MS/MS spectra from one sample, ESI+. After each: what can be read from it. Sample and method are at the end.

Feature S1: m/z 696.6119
121.0645 <9.9> <C8H9O+>
138.0912 <7.0> <C8H12NO+>
141.1272 <12.1> <C9H17O+>
154.1223 <4.7> <C9H16NO+>
156.1016 <6.0> <C8H14NO2+>
276.2318 <11.2> <C18H30NO+>
277.2156 <8.1> <C18H29O2+>
294.2423 <14.7> <C18H32NO2+>
312.2530 <7.3> <C18H34NO3+>
330.2632 <7.6> <C18H36NO4+>
384.3835 <6.0> <C24H50NO2+>
522.4508 <11.0> <C32H60NO4+>
538.4828 <8.5> <C33H64NO4+>
540.4614 <20.7> <C32H62NO5+>
660.5910 <11.1> <C42H78NO4+ loss of 2 H2O>
678.6018 <100.0> <C42H80NO5+ loss of H2O>
696.6105 <8.7> <precursor>
What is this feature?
C42H82NO6+; most likely C42H81NO6 as [M+H]+. No structure assigned. Observed at 22.4 min.

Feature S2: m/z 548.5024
95.0851 <4.6> <C7H11+>
109.1009 <4.1> <C8H13+>
252.2319 <8.0> <C16H30NO+>
252.2684 <11.1> <C17H34N+>
264.2681 <100.0> <C18H34N+>
266.2473 <13.3> <C17H32NO+>
266.2837 <6.9> <C18H36N+>
278.2839 <62.0> <C19H36N+>
282.2787 <25.1> <C18H36NO+>
296.2942 <15.3> <C19H38NO+>
484.4873 <29.5> <C34H62N+ loss of CH2O2 + H2O>
500.4818 <38.5> <C34H62NO+ loss of CH4O2>
512.4822 <30.3> <C35H62NO+ loss of 2 H2O>
530.4927 <18.1> <C35H64NO2+ loss of H2O>
What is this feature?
[M+H]+ of Cer 35:3;O2, C35H65NO3 (rule-based lipid annotation). Observed at 20.2 min.

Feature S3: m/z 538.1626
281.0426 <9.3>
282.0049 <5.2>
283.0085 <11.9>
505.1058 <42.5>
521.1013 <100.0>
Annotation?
No annotation. Observed at 19.3 min.

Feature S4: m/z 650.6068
95.0848 <9.5> <C7H11+>
109.1008 <5.9> <C8H13+>
119.0854 <8.2> <C9H11+>
121.1007 <6.4> <C9H13+>
133.1008 <7.9> <C10H13+>
135.1165 <5.8> <C10H15+>
245.2260 <23.0> <C18H29+>
262.2523 <92.8> <C18H32N+>
263.2363 <34.2> <C18H31O+>
280.2627 <100.0> <C18H34NO+>
298.2734 <93.7> <C18H36NO2+>
324.3631 <6.2> <C22H46N+>
366.3722 <7.0> <C24H48NO+>
370.3670 <20.9> <C23H48NO2+>
383.3973 <6.3>
454.3872 <8.0> <C27H52NO4+>
614.5875 <12.3> <C41H76NO2+ loss of 2 H2O>
632.5967 <76.8> <C41H78NO3+ loss of H2O>
Which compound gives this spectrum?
Ion formula C41H80NO4+; adduct and structure open. Likely class: Fatty Acyls. Observed at 23.9 min.

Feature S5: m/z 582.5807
256.2633 <6.9> <C16H34NO+>
270.2788 <6.5> <C17H36NO+>
284.2945 <4.0> <C18H38NO+>
294.3149 <4.8> <C20H40N+>
298.3102 <5.9> <C19H40NO+>
308.3308 <6.0> <C21H42N+>
312.3257 <9.5> <C20H42NO+>
326.3412 <14.4> <C21H44NO+>
340.3567 <7.1> <C22H46NO+>
546.5607 <7.2> <C37H72NO+ loss of 2 H2O>
550.5551 <11.2> <C36H72NO2+ loss of CH4O>
564.5709 <100.0> <C37H74NO2+ loss of H2O>
What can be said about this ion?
C37H76NO3+; most likely C37H75NO3 as [M+H]+. No structure assigned. Likely class: Sphingolipids. Observed at 23.5 min.

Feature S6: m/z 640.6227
266.2838 <26.0> <C18H36N+>
284.2944 <35.3> <C18H38NO+>
296.3308 <5.1>
352.3932 <5.8>
356.3518 <12.1> <C22H46NO2+>
408.4556 <8.6>
454.4611 <20.2>
510.5239 <7.7>
524.5394 <9.7>
604.6024 <11.2> <C40H78NO2+ loss of 2 H2O>
622.6111 <100.0> <C40H80NO3+ loss of H2O>
Identity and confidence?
Tentative: Cer 40:0;O3 (C40H81NO4, [M+H]+). Only the total of carbons and double bonds is known. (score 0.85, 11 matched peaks). Observed at 23.2 min.

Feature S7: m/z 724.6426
380.3154 <5.0> <C23H42NO3+>
486.4147 <3.4> <C28H56NO5+>
488.4302 <45.7> <C28H58NO5+>
489.4324 <2.0>
724.6441 <100.0> <precursor>
What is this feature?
Level 4: C44H86NO6+. Observed at 22.7 min.

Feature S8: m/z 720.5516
184.0730 <56.2> <C5H15NO4P+>
565.5167 <4.9> <C36H69O4+>
579.5335 <100.0> <C37H71O4+>
Identity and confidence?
Ion formula C39H79NO8P+; adduct and structure open. Likely class: Glycerophospholipids. Observed at 21.9 min.

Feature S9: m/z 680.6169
95.0850 <5.0> <C7H11+>
109.1009 <4.1> <C8H13+>
121.1009 <5.1> <C9H13+>
131.0853 <4.2> <C10H11+>
135.1168 <4.1> <C10H15+>
243.2101 <13.3> <C18H27+>
260.2367 <34.4> <C18H30N+>
261.2209 <37.5> <C18H29O+>
278.2473 <51.3> <C18H32NO+>
279.2311 <6.4> <C18H31O2+>
296.2580 <25.2> <C18H34NO2+>
314.2682 <7.1> <C18H36NO3+>
384.3831 <14.4> <C24H50NO2+>
468.4037 <6.4> <C28H54NO4+>
626.5858 <10.2> <C42H76NO2+ loss of 3 H2O>
644.5967 <15.6> <C42H78NO3+ loss of 2 H2O>
662.6071 <100.0> <C42H80NO4+ loss of H2O>
680.6129 <9.2> <precursor>
Identity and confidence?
C42H82NO5+; most likely C42H81NO5 as [M+H]+. No structure assigned. Observed at 22.2 min.

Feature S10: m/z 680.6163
95.0850 <5.5> <C7H11+>
245.2258 <5.6> <C18H29+>
262.2523 <29.5> <C18H32N+>
263.2363 <8.2> <C18H31O+>
278.2472 <4.8> <C18H32NO+>
280.2627 <31.1> <C18H34NO+>
298.2734 <18.5> <C18H36NO2+>
330.2628 <4.6> <C18H36NO4+>
644.5961 <18.6> <C42H78NO3+ loss of 2 H2O>
662.6064 <100.0> <C42H80NO4+ loss of H2O>
680.6130 <37.0> <precursor>
What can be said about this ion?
Ion formula C42H82NO5+; adduct and structure open. Likely class: Sphingolipids. Observed at 23.5 min.

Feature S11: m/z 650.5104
95.0850 <7.7> <C7H11+>
97.1005 <5.1> <C7H13+>
155.1426 <10.3> <C10H19O+>
268.2623 <9.9> <C17H34NO+>
276.2319 <5.7> <C18H30NO+>
277.2150 <5.1> <C18H29O2+>
294.2420 <4.5> <C18H32NO2+>
295.2263 <4.8> <C18H31O3+>
312.2520 <4.3> <C18H34NO3+>
340.2461 <5.3> <C19H34NO4+>
480.4050 <6.1>
496.4352 <19.2> <C30H58NO4+>
509.4916 <100.0> <C33H65O3+>
632.5503 <10.4>
632.6375 <4.3>
Annotation?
C35H73NO7P+; most likely C35H72NO7P as [M+H]+. No structure assigned. Observed at 20.0 min.

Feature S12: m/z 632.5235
93.0695 <14.7> <C7H9+>
95.0851 <58.7> <C7H11+>
96.0885 <15.1>
97.1004 <31.1> <C7H13+>
107.0856 <16.0> <C8H11+>
109.1008 <62.4> <C8H13+>
111.1172 <17.7> <C8H15+>
121.1013 <37.4> <C9H13+>
123.1167 <28.4> <C9H15+>
135.1165 <41.0> <C10H15+>
161.1316 <16.4> <C12H17+>
259.2095 <16.6>
335.2578 <90.2> <C21H35O3+>
337.2728 <100.0> <C21H37O3+>
356.3535 <14.0>
596.5362 <24.6>
597.4885 <23.3> <C39H65O4+ loss of H2O + NH3>
614.5508 <40.5>
What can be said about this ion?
diacylglycerol; DG 18:2_18:3; C39H66O5; [M+NH4]+. Double-bond positions are not determined. Observed at 20.6 min.

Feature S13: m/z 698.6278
95.0850 <5.6> <C7H11+>
109.1008 <5.4> <C8H13+>
252.2686 <12.0> <C17H34N+>
264.2682 <41.5> <C18H34N+>
265.2521 <22.5> <C18H33O+>
282.2787 <78.4> <C18H36NO+>
300.2893 <52.1> <C18H38NO2+>
318.3000 <6.1> <C18H40NO3+>
353.3407 <90.0> <C23H45O2+>
422.3627 <13.9>
461.3673 <6.3>
472.3630 <4.4> <C26H50NO6+>
473.3652 <7.2>
475.3827 <4.6>
536.5046 <4.5> <C34H66NO3+>
644.5981 <8.7> <C42H78NO3+ loss of 3 H2O>
662.6082 <59.6> <C42H80NO4+ loss of 2 H2O>
680.6178 <100.0> <C42H82NO5+ loss of H2O>
Which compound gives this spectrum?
C42H84NO6+; most likely C42H83NO6 as [M+H]+. No structure assigned. Observed at 18.8 min.

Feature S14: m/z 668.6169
250.2528 <5.2> <C17H32N+>
252.2684 <9.6> <C17H34N+>
262.2525 <5.4> <C18H32N+>
264.2681 <43.7> <C18H34N+>
265.2522 <19.6> <C18H33O+>
268.2632 <11.8> <C17H34NO+>
280.2627 <6.4> <C18H34NO+>
282.2787 <100.0> <C18H36NO+>
283.2627 <8.2> <C18H35O2+>
286.2736 <6.0> <C17H36NO2+>
300.2892 <47.5> <C18H38NO2+>
311.2938 <7.1> <C20H39O2+>
318.2999 <6.0> <C18H40NO3+>
410.3618 <6.1> <C25H48NO3+>
614.5870 <7.2> <C41H76NO2+ loss of 3 H2O>
632.5963 <41.9> <C41H78NO3+ loss of 2 H2O>
650.6073 <93.6> <C41H80NO4+ loss of H2O>
668.6172 <5.9> <precursor>
Best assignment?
[M+H]+ of Cer 41:1;O4, C41H81NO5. Observed at 23.3 min.

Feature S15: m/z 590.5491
96.0802 <4.9> <C6H10N+>
133.1008 <4.5> <C10H13+>
147.1165 <4.6> <C11H15+>
286.2733 <19.8> <C17H36NO2+>
287.2727 <16.5> <C21H35+>
304.2989 <100.0> <C21H38N+>
322.3094 <14.8> <C21H40NO+>
352.3201 <4.1> <C22H42NO2+>
382.3305 <4.5> <C23H44NO3+>
572.5388 <4.9> <C38H70NO2+ loss of H2O>
590.5490 <6.2> <precursor>
Which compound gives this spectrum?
Ion formula C38H72NO3+; adduct and structure open. Likely class: Sphingolipids. Observed at 22.3 min.

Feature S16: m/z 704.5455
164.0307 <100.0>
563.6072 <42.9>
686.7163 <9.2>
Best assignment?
Unknown. Observed at 22.3 min.

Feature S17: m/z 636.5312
97.1007 <43.5> <C7H13+>
98.9837 <7.7> <H4O4P+>
111.1164 <27.5> <C8H15+>
125.1322 <13.2> <C9H17+>
142.0261 <10.0> <C2H9NO4P+>
155.0102 <19.0> <C3H8O5P+>
173.0206 <8.9> <C3H10O6P+>
180.0416 <11.0> <C5H11NO4P+>
267.2677 <9.6> <C18H35O+>
269.2833 <100.0> <C18H37O+>
278.2475 <7.8> <C18H32NO+>
285.2779 <26.8> <C18H37O2+>
323.3306 <10.0> <C22H43O+>
365.2440 <8.7> <C18H38O5P+>
383.2551 <13.0> <C18H40O6P+>
524.2982 <7.6>
593.4902 <9.0> <C33H70O6P+ loss of C2H5N>
618.5785 <29.2>
What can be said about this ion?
[M+H]+ of PE O-30:0, C35H74NO6P. Observed at 21.3 min.

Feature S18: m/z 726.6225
236.1490 <4.3> <C10H22NO5+>
456.3678 <5.1> <C26H50NO5+>
470.3835 <5.2> <C27H52NO5+>
474.3785 <21.0> <C26H52NO6+>
475.3817 <1.5>
488.3943 <28.8> <C27H54NO6+>
489.3970 <2.1>
726.6229 <100.0> <precursor>
Annotation?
Level 3: DGTS 33:0 | C43H83NO7 | [M+H]+. Observed at 21.8 min.

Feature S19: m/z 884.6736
91.0537 <70.0> <C7H7+>
93.0693 <83.7> <C7H9+>
95.0850 <62.1> <C7H11+>
105.0694 <89.6> <C8H9+>
107.0850 <68.3> <C8H11+>
119.0851 <86.5> <C9H11+>
121.1008 <53.6> <C9H13+>
131.0853 <60.2> <C10H11+>
133.1009 <89.8> <C10H13+>
135.1166 <49.4> <C10H15+>
145.1007 <56.3> <C11H13+>
147.1165 <81.5> <C11H15+>
159.1163 <62.9> <C12H15+>
171.1163 <56.1> <C13H15+>
173.1321 <43.6> <C13H17+>
259.2050 <74.7> <C18H27O+>
591.4397 <100.0> <C39H59O4+>
867.6473 <46.1> <C57H87O6+ loss of NH3>
What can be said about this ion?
Lipid: TG 54:12 (C57H86O6, [M+NH4]+). Only the total of carbons and double bonds is known. Observed at 23.4 min.

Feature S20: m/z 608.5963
256.2633 <18.0> <C16H34NO+>
264.2681 <5.8> <C18H34N+>
282.2787 <5.8> <C18H36NO+>
300.2892 <8.6> <C18H38NO2+>
334.3462 <18.9> <C23H44N+>
338.3415 <4.5> <C22H44NO+>
352.3568 <36.4> <C23H46NO+>
370.3674 <6.0> <C23H48NO2+>
572.5756 <7.7> <C39H74NO+ loss of 2 H2O>
590.5861 <100.0> <C39H76NO2+ loss of H2O>
608.5945 <19.7> <precursor>
What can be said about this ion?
Ion formula C39H78NO3+; adduct and structure open. Likely class: Sphingolipids. Observed at 23.7 min.

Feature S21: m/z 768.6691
236.1490 <3.6> <C10H22NO5+>
470.3835 <4.6> <C27H52NO5+>
488.3944 <20.6> <C27H54NO6+>
489.3958 <0.9>
498.4149 <4.1> <C29H56NO5+>
516.4252 <21.1> <C29H58NO6+>
530.4397 <1.3> <C30H60NO6+>
768.6703 <100.0> <precursor>
Annotation?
[M+H]+ of DGTS 36:0, C46H89NO7 (rule-based lipid annotation). Only the total of carbons and double bonds is known. Observed at 23.4 min.

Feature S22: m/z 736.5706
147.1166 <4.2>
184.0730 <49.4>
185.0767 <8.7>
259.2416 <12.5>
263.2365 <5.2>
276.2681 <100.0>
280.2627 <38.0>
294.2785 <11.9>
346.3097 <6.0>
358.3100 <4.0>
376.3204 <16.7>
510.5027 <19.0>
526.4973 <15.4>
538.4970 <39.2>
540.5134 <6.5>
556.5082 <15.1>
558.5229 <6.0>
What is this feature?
No confident match or formula. Observed at 19.9 min.

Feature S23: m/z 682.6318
95.0851 <5.2> <C7H11+>
97.1007 <3.5> <C7H13+>
109.1009 <4.7> <C8H13+>
135.1167 <3.3> <C10H15+>
252.2683 <18.9> <C17H34N+>
264.2680 <54.0> <C18H34N+>
265.2520 <29.0> <C18H33O+>
282.2786 <80.8> <C18H36NO+>
300.2889 <31.0> <C18H38NO2+>
340.2837 <5.5> <C20H38NO3+>
358.2949 <4.6> <C20H40NO4+>
364.3569 <4.5> <C24H46NO+>
365.3409 <3.4> <C24H45O2+>
424.3789 <3.3> <C26H50NO3+>
634.6117 <3.3> <C41H80NO3+ loss of CH4O2>
646.6127 <22.4> <C42H80NO3+ loss of 2 H2O>
664.6232 <37.7> <C42H82NO4+ loss of H2O>
682.6325 <100.0> <precursor>
Annotation?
Ion formula C42H84NO5+; adduct and structure open. Likely class: Sphingolipids. Observed at 24.0 min.

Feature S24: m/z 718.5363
95.0849 <6.0> <C7H11+>
104.1065 <19.2> <C5H14NO+>
164.0926 <31.8>
184.0730 <100.0> <C5H15NO4P+>
577.5181 <50.7> <C37H69O4+>
Best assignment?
Ion formula C39H77NO8P+; adduct and structure open. Likely class: Glycerophospholipids. Observed at 21.4 min.

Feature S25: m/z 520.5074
252.2684 <12.8> <C17H34N+>
264.2679 <100.0> <C18H34N+>
282.2787 <18.9> <C18H36NO+>
Annotation?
Level 3: Cer 18:1;O2/16:0 | C34H67NO3 | [M+H-H2O]+. Observed at 21.2 min.

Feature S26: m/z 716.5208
95.0851 <5.3> <C7H11+>
184.0732 <23.3> <C5H15NO4P+>
251.2367 <11.5> <C17H31O+>
325.2734 <4.8> <C20H37O3+>
575.5026 <100.0> <C37H67O4+>
What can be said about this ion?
Ion formula C39H75NO8P+; adduct and structure open. Likely class: Glycerophospholipids. Observed at 19.0 min.

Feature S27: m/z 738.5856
259.2416 <11.5> <C19H31+>
276.2682 <100.0> <C19H34N+>
294.2787 <8.8> <C19H36NO+>
300.2892 <11.2> <C18H38NO2+>
396.3461 <4.1> <C24H46NO3+>
558.5240 <5.0> <C37H68NO2+>
560.5399 <5.3> <C37H70NO2+>
Annotation?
C43H80NO8+; most likely C43H79NO8 as [M+H]+. No structure assigned. Likely class: Sphingolipids. Observed at 20.6 min.

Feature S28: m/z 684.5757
236.1488 <4.8> <C10H22NO5+>
442.3519 <9.0> <C25H48NO5+>
446.3470 <5.7> <C24H48NO6+>
460.3625 <41.5> <C25H50NO6+>
474.3780 <5.9> <C26H52NO6+>
684.5748 <100.0> <precursor>
Annotation?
Level 3: DGTS 30:0 | C40H77NO7 | [M+H]+. Sum composition; the individual chains are not resolved. Observed at 19.7 min.

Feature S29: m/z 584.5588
264.2679 <11.6> <C18H34N+>
265.2518 <4.2> <C18H33O+>
266.2836 <12.3>
272.2579 <4.3>
282.2785 <18.3> <C18H36NO+>
284.2943 <21.1> <C18H38NO+>
294.3147 <9.7>
300.2889 <24.2> <C18H38NO2+>
312.3254 <13.3>
318.2994 <7.4> <C18H40NO3+>
339.3249 <13.3>
548.5396 <16.7> <C36H70NO2+ loss of 2 H2O>
566.5495 <100.0> <C36H72NO3+ loss of H2O>
Annotation?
Level 3: C36H73NO4 | [M+H]+ | Cer 36:0;O3 or isomer. Sum composition; the individual chains are not resolved. (ceramide). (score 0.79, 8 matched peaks). Observed at 22.1 min.

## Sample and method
Source given for the study: soil microbial community
MS platform: LTQ Orbitrap Velos Pro
Preparation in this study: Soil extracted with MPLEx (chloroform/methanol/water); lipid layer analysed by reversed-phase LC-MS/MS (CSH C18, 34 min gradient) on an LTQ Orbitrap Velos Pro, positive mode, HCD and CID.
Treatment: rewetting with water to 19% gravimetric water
Time: 20 min after wet-up
Material: arid grassland soil
Method: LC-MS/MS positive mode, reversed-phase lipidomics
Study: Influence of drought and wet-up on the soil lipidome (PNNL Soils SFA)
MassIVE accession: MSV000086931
